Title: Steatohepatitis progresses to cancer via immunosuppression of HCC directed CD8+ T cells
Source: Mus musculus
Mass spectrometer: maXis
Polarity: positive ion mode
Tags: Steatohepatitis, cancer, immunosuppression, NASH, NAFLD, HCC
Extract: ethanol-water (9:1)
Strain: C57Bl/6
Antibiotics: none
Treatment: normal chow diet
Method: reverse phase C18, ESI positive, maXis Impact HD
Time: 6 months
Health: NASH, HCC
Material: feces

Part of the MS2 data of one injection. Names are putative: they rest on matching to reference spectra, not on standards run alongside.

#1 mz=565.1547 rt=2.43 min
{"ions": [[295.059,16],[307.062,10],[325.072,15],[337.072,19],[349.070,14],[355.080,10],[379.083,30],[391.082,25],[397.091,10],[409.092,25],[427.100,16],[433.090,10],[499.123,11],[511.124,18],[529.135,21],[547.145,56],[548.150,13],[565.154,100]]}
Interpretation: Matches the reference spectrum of Isoschaftoside. Formula C26H28O14, ion [M+H]+, structure O=c1cc(-c2ccc(O)cc2)oc2c(C3OC(CO)C(O)C(O)C3O)c(O)c(C3OCC(O)C(O)C3O)c(O)c12.
Fragment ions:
565.154 = C26H29O14+ precursor
547.145 = C26H27O13+ (H2O lost)
529.135 = C26H25O12+ (2 H2O lost)
511.124 = C26H23O11+ (3 H2O lost)
499.123 = C25H23O11+ (CH6O3 lost)
433.090 = C24H17O8+ (C2H12O6 lost)
427.100 = C22H19O9+ (C4H10O5 lost)
397.091 = C21H17O8+ (C5H12O6 lost)
379.083 = C14H19O12+ (C12H10O2 lost)
355.080 = C19H15O7+
337.072 = C19H13O6+
325.072 = C18H13O6+
307.062 = C18H11O5+
295.059 = C17H11O5+

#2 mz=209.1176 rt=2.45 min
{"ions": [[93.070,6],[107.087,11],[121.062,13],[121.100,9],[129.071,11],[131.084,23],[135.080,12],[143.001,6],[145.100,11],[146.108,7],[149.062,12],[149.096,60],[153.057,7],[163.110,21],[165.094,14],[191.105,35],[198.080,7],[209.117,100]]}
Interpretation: Composition C12H17O3+; not identified further.
Fragment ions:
209.117 = C12H17O3+ precursor
191.105 = C12H15O2+ (H2O lost)
163.110 = C11H15O+ (CH2O2 lost)
149.096 = C10H13O+ (C2H4O2 lost)
145.100 = C11H13+ (CH2O2 + H2O lost)
135.080 = C9H11O+ (C3H6O2 lost)
129.071 = C10H9+ (C2H8O3 lost)
121.100 = C9H13+ (C3H4O3 lost)
107.087 = C8H11+ (C4H6O3 lost)
93.070 = C7H9+ (C5H8O3 lost)

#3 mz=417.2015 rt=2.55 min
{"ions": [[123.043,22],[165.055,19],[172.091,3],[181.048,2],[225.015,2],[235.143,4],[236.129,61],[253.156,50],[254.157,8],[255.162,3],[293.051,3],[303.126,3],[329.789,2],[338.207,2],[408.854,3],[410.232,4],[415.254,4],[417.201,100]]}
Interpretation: Likely formula C22H28N2O6 ([M+H]+, ion C22H29N2O6+).
Fragment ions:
417.201 = C22H29N2O6+ precursor
236.129 = C13H18NO3+ (C9H11NO3 lost)
235.143 = C13H19N2O2+ (C9H10O4 lost)
225.015 = C8H5N2O6+ (C14H24 lost)
165.055 = C9H9O3+
123.043 = C7H7O2+
Possible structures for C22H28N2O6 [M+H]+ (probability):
O=C(CCc1ccc(O)c(O)c1)NCCCCNC(=O)CCc1ccc(O)c(O)c1 (in silico), p=0.21
O=C(CCc1ccc(O)cc1O)NCCCCNC(=O)CCc1ccc(O)cc1O, p=0.04
not listed, p=0.75

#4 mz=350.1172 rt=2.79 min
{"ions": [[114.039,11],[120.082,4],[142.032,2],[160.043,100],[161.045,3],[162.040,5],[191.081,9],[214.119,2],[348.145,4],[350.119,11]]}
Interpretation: Likely formula C16H19N3O4S ([M+H]+, ion C16H20N3O4S+).
Fragment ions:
350.119 = C16H20N3O4S+ precursor
191.081 = C10H11N2O2+ (C6H9NO2S lost)
160.043 = C6H10NO2S+ (C10H10N2O2 lost)
Possible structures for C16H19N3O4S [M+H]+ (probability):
Ampicillin, CC1(C)SC2C(NC(=O)C(N)c3ccccc3)C(=O)N2C1C(=O)O, p=0.30
CC1(C)SC(C2NC(=O)C(c3ccccc3)NC2=O)NC1C(=O)O, p=0.13
not listed, p=0.57

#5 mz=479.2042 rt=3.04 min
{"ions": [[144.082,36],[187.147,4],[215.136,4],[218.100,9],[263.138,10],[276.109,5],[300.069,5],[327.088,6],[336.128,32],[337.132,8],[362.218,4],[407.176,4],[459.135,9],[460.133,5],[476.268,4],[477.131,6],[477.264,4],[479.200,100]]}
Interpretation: No annotation.

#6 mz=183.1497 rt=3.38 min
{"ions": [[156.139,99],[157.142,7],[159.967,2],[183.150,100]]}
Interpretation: Likely formula C10H18N2O ([M+H]+, ion C10H19N2O+).
Fragment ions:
183.150 = C10H19N2O+ precursor
156.139 = C9H18NO+ (HCN lost)

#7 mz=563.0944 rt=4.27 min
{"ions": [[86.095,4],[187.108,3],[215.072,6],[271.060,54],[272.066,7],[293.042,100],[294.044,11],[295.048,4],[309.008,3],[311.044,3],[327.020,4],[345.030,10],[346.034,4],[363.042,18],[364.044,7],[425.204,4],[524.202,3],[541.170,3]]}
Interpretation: Composition C30H20NaO10+; not identified further. Likely class: Isoflavonoids.
Fragment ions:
215.072 = C13H11O3+

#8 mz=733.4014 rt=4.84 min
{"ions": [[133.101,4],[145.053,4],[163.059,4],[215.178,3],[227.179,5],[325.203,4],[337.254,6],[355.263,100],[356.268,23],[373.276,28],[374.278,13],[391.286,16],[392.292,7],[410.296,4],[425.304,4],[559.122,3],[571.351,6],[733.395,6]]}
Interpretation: Likely formula C36H60O15 ([M+H]+, ion C36H61O15+).
Fragment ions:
733.395 = C36H61O15+ precursor
571.351 = C30H51O10+ (C6H10O5 lost)
391.286 = C24H39O4+
373.276 = C24H37O3+
355.263 = C24H35O2+
337.254 = C24H33O+
227.179 = C17H23+
133.101 = C10H13+
Possible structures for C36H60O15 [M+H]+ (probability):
CC(CCC(=O)O)C1CCC2C3C(O)CC4CC(OC5OC(CO)C(OC6OC(CO)C(O)C(O)C6O)C(O)C5O)CCC4(C)C3CC(O)C12C (in silico), p=0.16
CC(CCC(=O)O)C1CCC2C3C(OC4OC(CO)C(O)C(O)C4O)CC4CC(O)CCC4(C)C3CC(OC3OC(CO)C(O)C(O)C3O)C12C, p=0.07
CC(CCC(=O)O)C1CCC2C3C(O)CC4CC(OC5OC(CO)C(O)C(OC6OC(CO)C(O)C(O)C6O)C5O)CCC4(C)C3CC(O)C12C (in silico), p=0.05
not listed, p=0.72

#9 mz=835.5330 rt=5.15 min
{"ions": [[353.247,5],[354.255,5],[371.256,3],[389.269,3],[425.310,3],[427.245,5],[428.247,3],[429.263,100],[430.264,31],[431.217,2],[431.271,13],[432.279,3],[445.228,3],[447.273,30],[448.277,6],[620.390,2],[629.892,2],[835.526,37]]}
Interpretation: Composition C48H76NaO10+; not identified further.

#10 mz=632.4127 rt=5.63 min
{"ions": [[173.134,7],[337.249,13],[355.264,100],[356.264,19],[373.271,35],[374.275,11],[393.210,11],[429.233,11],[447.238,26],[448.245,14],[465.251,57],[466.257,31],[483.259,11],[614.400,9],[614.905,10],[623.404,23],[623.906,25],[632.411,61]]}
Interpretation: The ion is best explained as C36H51FN7O2+.
Fragment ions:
632.411 = C36H51FN7O2+ precursor
614.400 = C36H49FN7O+ (H2O lost)
466.257 = C26H33FN5O2+ (C10H18N2 lost)
448.245 = C24H30N7O2+ (C12H21F lost)
429.233 = C28H30FN2O+
393.210 = C23H26FN4O+

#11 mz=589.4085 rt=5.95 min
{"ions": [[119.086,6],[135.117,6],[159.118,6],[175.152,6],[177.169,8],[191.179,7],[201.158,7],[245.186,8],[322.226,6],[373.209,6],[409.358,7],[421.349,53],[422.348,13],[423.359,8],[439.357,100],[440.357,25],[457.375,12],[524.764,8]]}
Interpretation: Composition C35H57O7+; not identified further.
Fragment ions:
439.357 = C30H47O2+ (C5H10O5 lost)
423.359 = C30H47O+ (C5H10O6 lost)
191.179 = C14H23+
159.118 = C12H15+
135.117 = C10H15+
119.086 = C9H11+

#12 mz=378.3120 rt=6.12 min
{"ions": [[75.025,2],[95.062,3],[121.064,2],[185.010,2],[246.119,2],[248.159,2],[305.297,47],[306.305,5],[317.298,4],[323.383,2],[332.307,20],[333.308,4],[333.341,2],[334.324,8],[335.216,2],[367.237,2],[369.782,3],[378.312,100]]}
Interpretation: Likely formula C22H39N3O2 ([M+H]+, ion C22H40N3O2+).
Fragment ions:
378.312 = C22H40N3O2+ precursor
334.324 = C21H40N3+ (CO2 lost)
332.307 = C21H38N3+ (CH2O2 lost)
317.298 = C21H37N2+ (CH3NO2 lost)
305.297 = C20H37N2+ (C2H3NO2 lost)
121.064 = C8H9O+
Possible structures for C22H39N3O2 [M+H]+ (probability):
CCCCCCCCCCCCCCCC1NC(C(=O)O)Cc2[nH]cnc21 (in silico), p=0.19
not listed, p=0.81

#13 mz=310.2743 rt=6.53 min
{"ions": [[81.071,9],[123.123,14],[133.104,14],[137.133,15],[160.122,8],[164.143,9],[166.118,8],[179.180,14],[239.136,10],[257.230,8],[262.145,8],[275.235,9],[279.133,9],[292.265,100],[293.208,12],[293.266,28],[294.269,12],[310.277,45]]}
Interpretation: Composition C19H36NO2+; not identified further.
Fragment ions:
310.277 = C19H36NO2+ precursor
292.265 = C19H34NO+ (H2O lost)
275.235 = C19H31O+ (H2O + NH3 lost)
179.180 = C13H23+ (C6H13NO2 lost)
164.143 = C11H18N+ (C8H18O2 lost)
137.133 = C10H17+ (C9H19NO2 lost)
81.071 = C6H9+

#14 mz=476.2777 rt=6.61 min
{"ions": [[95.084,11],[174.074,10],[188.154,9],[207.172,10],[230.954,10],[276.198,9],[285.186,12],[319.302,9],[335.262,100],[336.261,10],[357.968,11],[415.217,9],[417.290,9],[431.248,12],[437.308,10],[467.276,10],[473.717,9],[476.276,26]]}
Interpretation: Level 3: LPE 18:3 | C23H42NO7P | [M+H]+.
Fragment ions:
476.276 = C23H43NO7P+ precursor
319.302 = C22H39O+ (CH4NO6P lost)
276.198 = C17H26NO2+
207.172 = C14H23O+
174.074 = C7H12NO4+
95.084 = C7H11+

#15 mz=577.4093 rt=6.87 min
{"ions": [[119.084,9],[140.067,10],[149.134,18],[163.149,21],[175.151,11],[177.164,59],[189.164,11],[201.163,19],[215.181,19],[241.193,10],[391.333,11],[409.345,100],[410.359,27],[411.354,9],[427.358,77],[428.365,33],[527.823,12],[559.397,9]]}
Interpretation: Composition C34H57O7+; not identified further.
Fragment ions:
559.397 = C34H55O6+ (H2O lost)
427.358 = C29H47O2+ (C5H10O5 lost)
409.345 = C29H45O+ (C5H12O6 lost)
241.193 = C18H25+
215.181 = C16H23+
201.163 = C15H21+
189.164 = C14H21+
177.164 = C13H21+
163.149 = C12H19+

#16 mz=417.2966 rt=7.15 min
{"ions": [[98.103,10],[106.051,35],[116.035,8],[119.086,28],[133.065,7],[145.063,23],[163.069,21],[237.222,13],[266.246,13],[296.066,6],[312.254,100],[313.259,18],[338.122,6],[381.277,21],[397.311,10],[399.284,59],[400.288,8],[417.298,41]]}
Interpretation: Likely formula C21H40N2O6 ([M+H]+, ion C21H41N2O6+). Likely class: Carboxylic acids and derivatives.
Fragment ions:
417.298 = C21H41N2O6+ precursor
399.284 = C21H39N2O5+ (H2O lost)
381.277 = C21H37N2O4+ (2 H2O lost)
312.254 = C18H34NO3+ (C3H7NO3 lost)
266.246 = C17H32NO+ (C4H9NO5 lost)
237.222 = C16H29O+ (C5H12N2O5 lost)
133.065 = C9H9O+
119.086 = C9H11+
116.035 = C4H6NO3+
106.051 = C3H8NO3+
Possible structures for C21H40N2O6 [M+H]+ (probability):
CCCCCCCCCCCCCC(O)CC(=O)NCC(=O)NC(CO)C(=O)O (in silico), p=0.20
CC(C)CCCCCCCCCCC(O)CC(=O)NCC(=O)NC(CO)C(=O)O (in silico), p=0.04
not listed, p=0.76

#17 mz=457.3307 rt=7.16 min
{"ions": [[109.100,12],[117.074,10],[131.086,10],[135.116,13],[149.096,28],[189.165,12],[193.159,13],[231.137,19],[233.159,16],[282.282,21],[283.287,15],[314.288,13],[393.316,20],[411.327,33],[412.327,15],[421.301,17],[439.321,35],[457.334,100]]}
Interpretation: Composition C29H45O4+; not identified further.
Fragment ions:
457.334 = C29H45O4+ precursor
439.321 = C29H43O3+ (H2O lost)
411.327 = C28H43O2+ (CH2O2 lost)
393.316 = C28H41O+ (CH2O2 + H2O lost)
231.137 = C15H19O2+
193.159 = C13H21O+
189.165 = C14H21+
149.096 = C10H13O+
135.116 = C10H15+
131.086 = C10H11+
109.100 = C8H13+

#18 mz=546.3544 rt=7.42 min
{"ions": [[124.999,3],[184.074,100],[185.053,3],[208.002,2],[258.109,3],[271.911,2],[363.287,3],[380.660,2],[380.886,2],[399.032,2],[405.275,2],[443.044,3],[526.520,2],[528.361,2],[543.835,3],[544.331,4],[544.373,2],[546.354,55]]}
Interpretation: Likely formula C28H52NO7P ([M+H]+, ion C28H53NO7P+).

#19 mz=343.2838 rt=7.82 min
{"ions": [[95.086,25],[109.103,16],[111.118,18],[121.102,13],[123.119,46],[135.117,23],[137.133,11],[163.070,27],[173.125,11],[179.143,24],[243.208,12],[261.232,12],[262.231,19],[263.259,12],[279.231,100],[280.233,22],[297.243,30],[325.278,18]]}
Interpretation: Composition C20H39O4+; not identified further.
Fragment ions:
297.243 = C18H33O3+ (C2H6O lost)
279.231 = C18H31O2+ (C2H8O2 lost)
179.143 = C12H19O+ (C8H20O3 lost)
137.133 = C10H17+
135.117 = C10H15+
121.102 = C9H13+
111.118 = C8H15+
109.103 = C8H13+
95.086 = C7H11+

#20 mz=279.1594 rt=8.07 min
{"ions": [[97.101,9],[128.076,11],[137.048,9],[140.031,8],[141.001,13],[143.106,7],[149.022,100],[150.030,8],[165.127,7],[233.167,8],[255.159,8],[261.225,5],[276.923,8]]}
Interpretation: Likely formula C16H22O4 ([M+H]+, ion C16H23O4+). Likely class: Benzene and substituted derivatives.
Fragment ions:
165.127 = C11H17O+ (C5H6O3 lost)
149.022 = C8H5O3+ (C8H18O lost)
143.106 = C8H15O2+ (C8H8O2 lost)
97.101 = C7H13+ (C9H10O4 lost)
Possible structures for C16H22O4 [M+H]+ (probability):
Dibutyl phthalate, CCCCOC(=O)c1ccccc1C(=O)OCCCC, p=0.18
Diisobutyl phthalate, CC(C)COC(=O)c1ccccc1C(=O)OCC(C)C, p=0.04
Octyl hydrogen phthalate, CCCCCCCCOC(=O)c1ccccc1C(=O)O, p=0.03
not listed, p=0.75

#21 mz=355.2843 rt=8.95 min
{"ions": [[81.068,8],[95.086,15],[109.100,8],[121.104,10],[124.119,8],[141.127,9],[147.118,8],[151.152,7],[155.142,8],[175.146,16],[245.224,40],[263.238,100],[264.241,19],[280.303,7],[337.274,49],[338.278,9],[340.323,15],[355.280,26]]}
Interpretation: Likely formula C21H38O4 ([M+H]+, ion C21H39O4+).
Fragment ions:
355.280 = C21H39O4+ precursor
337.274 = C21H37O3+ (H2O lost)
263.238 = C18H31O+ (C3H8O3 lost)
245.224 = C18H29+ (C3H10O4 lost)
175.146 = C13H19+ (C8H20O4 lost)
155.142 = C10H19O+
147.118 = C11H15+
141.127 = C9H17O+
109.100 = C8H13+
95.086 = C7H11+
81.068 = C6H9+

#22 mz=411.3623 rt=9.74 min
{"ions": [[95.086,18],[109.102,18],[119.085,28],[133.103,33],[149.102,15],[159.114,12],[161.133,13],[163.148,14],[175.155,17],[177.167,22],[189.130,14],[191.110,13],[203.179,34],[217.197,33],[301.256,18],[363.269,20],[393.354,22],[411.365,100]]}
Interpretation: Composition C29H47O+; not identified further.
Fragment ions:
411.365 = C29H47O+ precursor
393.354 = C29H45+ (H2O lost)
217.197 = C16H25+ (C13H22O lost)
203.179 = C15H23+
163.148 = C12H19+
161.133 = C12H17+
133.103 = C10H13+
119.085 = C9H11+
109.102 = C8H13+
95.086 = C7H11+

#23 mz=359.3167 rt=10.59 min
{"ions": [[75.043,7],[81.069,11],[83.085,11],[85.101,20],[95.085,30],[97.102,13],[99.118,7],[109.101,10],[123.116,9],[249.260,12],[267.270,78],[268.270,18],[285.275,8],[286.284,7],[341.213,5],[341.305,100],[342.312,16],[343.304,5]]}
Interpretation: Composition C21H43O4+; not identified further. Likely class: Glycerolipids.
Fragment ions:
341.305 = C21H41O3+ (H2O lost)
267.270 = C18H35O+ (C3H8O3 lost)
249.260 = C18H33+ (C3H10O4 lost)
123.116 = C9H15+
109.101 = C8H13+
99.118 = C7H15+
97.102 = C7H13+
95.085 = C7H11+
85.101 = C6H13+
83.085 = C6H11+
81.069 = C6H9+
75.043 = C3H7O2+
